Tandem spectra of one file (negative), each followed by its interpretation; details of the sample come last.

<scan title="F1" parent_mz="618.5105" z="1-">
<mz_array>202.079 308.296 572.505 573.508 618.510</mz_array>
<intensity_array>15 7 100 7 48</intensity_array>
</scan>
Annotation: Composition C38H68NO5-; not identified further.
Fragment ions: 308.296 C20H38NO- | 572.505 C37H66NO3- (CH2O2 lost) | 618.510 C38H68NO5- (precursor)

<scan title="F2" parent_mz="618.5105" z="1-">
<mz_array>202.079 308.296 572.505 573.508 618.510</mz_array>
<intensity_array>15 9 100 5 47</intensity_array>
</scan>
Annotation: Composition C38H68NO5-; not identified further.
Fragment ions: 308.296 C20H38NO- | 572.505 C37H66NO3- (CH2O2 lost) | 618.510 C38H68NO5- (precursor)

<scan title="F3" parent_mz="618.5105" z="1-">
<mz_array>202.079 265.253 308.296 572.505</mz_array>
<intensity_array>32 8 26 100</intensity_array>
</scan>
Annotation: Composition C38H68NO5-; not identified further.
Fragment ions: 308.296 C20H38NO- | 572.505 C37H66NO3- (CH2O2 lost)

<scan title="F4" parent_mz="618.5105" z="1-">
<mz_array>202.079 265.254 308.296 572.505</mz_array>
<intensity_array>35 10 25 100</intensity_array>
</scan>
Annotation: Composition C38H68NO5-; not identified further.
Fragment ions: 265.254 C18H33O- | 308.296 C20H38NO- | 572.505 C37H66NO3- (CH2O2 lost)

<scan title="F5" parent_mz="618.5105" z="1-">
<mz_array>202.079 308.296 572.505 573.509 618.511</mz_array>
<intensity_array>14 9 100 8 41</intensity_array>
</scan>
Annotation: Composition C38H68NO5-; not identified further.
Fragment ions: 308.296 C20H38NO- | 572.505 C37H66NO3- (CH2O2 lost) | 618.511 C38H68NO5- (precursor)

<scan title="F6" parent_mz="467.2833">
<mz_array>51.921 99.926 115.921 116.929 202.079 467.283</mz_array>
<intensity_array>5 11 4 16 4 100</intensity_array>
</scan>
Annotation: No confident match or formula.

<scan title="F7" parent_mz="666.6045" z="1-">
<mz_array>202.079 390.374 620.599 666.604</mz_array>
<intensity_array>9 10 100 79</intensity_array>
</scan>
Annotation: Composition C41H80NO5-; not identified further.
Fragment ions: 390.374 C26H48NO- | 620.599 C40H78NO3- (CH2O2 lost) | 666.604 C41H80NO5- (precursor)

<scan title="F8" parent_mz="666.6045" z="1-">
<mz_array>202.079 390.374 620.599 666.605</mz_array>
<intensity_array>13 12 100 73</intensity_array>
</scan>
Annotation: Composition C41H80NO5-; not identified further. Likely class: Sphingolipids.
Fragment ions: 390.374 C26H48NO- | 620.599 C40H78NO3- (CH2O2 lost) | 666.605 C41H80NO5- (precursor)

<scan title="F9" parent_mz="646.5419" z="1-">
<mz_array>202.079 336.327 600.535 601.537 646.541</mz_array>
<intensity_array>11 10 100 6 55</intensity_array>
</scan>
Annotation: Best ion formula, uncertain: C40H72NO5-.
Fragment ions: 336.327 C22H42NO- | 600.535 C39H70NO3- (CH2O2 lost) | 646.541 C40H72NO5- (precursor)

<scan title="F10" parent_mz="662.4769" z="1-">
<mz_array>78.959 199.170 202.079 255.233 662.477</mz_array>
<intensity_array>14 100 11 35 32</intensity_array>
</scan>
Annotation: C35H69NO8P-; most likely C35H70NO8P as [M-H]-. No structure assigned. Likely class: Glycerophospholipids.
Fragment ions: 78.959 O3P- | 199.170 C12H23O2- | 255.233 C16H31O2- | 662.477 C35H69NO8P- (precursor)

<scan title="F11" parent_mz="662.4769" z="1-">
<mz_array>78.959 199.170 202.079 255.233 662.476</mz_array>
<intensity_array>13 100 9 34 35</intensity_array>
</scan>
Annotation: C35H69NO8P-; most likely C35H70NO8P as [M-H]-. No structure assigned. Likely class: Glycerophospholipids.
Fragment ions: 78.959 O3P- | 199.170 C12H23O2- | 255.233 C16H31O2- | 662.476 C35H69NO8P- (precursor)

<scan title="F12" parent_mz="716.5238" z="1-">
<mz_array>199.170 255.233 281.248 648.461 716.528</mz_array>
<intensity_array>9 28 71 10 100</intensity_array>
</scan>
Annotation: C39H75NO8P-; most likely C39H76NO8P as [M-H]-. No structure assigned. Likely class: Glycerophospholipids.
Fragment ions: 199.170 C12H23O2- | 255.233 C16H31O2- | 281.248 C18H33O2- | 648.461 C34H67NO8P- (C5H8 lost) | 716.528 C39H75NO8P- (precursor)

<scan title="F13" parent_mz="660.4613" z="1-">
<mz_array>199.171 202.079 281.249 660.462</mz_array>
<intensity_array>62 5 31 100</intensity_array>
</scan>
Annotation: C35H67NO8P-; most likely C35H68NO8P as [M-H]-. No structure assigned. Likely class: Glycerophospholipids.
Fragment ions: 199.171 C12H23O2- | 281.249 C18H33O2- | 660.462 C35H67NO8P- (precursor)

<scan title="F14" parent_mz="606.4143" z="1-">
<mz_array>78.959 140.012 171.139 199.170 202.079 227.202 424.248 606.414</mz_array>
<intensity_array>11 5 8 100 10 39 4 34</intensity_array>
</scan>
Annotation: [M-H]- of PE 12:0_14:0, C31H62NO8P (rule-based lipid annotation). The spectrum gives chain length, not branching or attachment site.
Fragment ions: 78.959 O3P- | 140.012 C2H7NO4P- | 171.139 C10H19O2- | 199.170 C12H23O2- | 227.202 C14H27O2- | 424.248 C19H39NO7P- | 606.414 C31H61NO8P- (precursor)

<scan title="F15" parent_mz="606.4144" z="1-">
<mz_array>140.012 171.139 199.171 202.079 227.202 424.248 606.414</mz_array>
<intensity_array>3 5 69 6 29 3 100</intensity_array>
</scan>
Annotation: [M-H]- of PE 12:0_14:0, C31H62NO8P (rule-based lipid annotation). Branching and the place of the chain on the backbone are not determined.
Fragment ions: 140.012 C2H7NO4P- | 171.139 C10H19O2- | 199.171 C12H23O2- | 227.202 C14H27O2- | 424.248 C19H39NO7P- | 606.414 C31H61NO8P- (precursor)

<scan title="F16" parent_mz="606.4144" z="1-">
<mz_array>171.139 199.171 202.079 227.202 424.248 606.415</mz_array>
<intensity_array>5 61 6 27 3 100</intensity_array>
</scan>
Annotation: Level 3: PE 12:0_14:0 | C31H62NO8P | [M-H]-.
Fragment ions: 171.139 C10H19O2- | 199.171 C12H23O2- | 227.202 C14H27O2- | 424.248 C19H39NO7P- | 606.415 C31H61NO8P- (precursor)

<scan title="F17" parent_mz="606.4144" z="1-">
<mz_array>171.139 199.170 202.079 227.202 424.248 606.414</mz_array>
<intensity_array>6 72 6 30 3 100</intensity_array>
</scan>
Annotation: [M-H]- of PE 12:0_14:0, C31H62NO8P (rule-based lipid annotation).
Fragment ions: 171.139 C10H19O2- | 199.170 C12H23O2- | 227.202 C14H27O2- | 424.248 C19H39NO7P- | 606.414 C31H61NO8P- (precursor)

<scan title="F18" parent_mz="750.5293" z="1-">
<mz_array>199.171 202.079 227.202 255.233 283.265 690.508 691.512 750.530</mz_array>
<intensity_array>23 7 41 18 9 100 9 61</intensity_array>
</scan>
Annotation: Level 3: PC 30:0 | C38H76NO8P | [M+HCOO]-. Sum composition; the individual chains are not resolved.
Fragment ions: 199.171 C12H23O2- | 227.202 C14H27O2- | 255.233 C16H31O2- | 283.265 C18H35O2- | 690.508 C37H73NO8P- (C2H4O2 lost) | 750.530 C39H77NO10P- (precursor)

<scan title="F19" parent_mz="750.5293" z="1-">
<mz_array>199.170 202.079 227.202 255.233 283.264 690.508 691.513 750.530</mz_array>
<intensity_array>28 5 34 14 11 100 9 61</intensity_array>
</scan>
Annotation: [M+HCOO]- of PC 30:0, C38H76NO8P (rule-based lipid annotation).
Fragment ions: 199.170 C12H23O2- | 227.202 C14H27O2- | 255.233 C16H31O2- | 283.264 C18H35O2- | 690.508 C37H73NO8P- (C2H4O2 lost) | 750.530 C39H77NO10P- (precursor)
